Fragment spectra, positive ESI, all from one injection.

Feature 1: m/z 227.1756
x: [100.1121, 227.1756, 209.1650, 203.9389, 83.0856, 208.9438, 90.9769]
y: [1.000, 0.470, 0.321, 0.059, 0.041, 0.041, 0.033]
The ion is C12H23N2O2+. Eluted at 32 s.
Annotated peaks: 83.0856 C6H11+; 100.1121 C6H14N+; 209.1650 C12H21N2O+; 227.1756 C12H23N2O2+ precursor

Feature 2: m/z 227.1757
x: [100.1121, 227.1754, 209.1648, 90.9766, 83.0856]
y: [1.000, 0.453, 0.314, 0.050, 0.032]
The ion is C12H23N2O2+. Eluted at 79 s.
Annotated peaks: 100.1121 C6H14N+; 209.1648 C12H21N2O+; 227.1754 C12H23N2O2+ precursor

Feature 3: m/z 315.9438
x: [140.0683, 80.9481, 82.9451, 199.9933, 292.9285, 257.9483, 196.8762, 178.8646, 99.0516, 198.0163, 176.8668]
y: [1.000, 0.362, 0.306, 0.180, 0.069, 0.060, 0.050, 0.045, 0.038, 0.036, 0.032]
Unassigned. Eluted at 38 s.

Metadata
Species named by the depositors: Coral
Acquired on: Q Exactive
Sample: material: whole coral
Project: Coral Organelles
MassIVE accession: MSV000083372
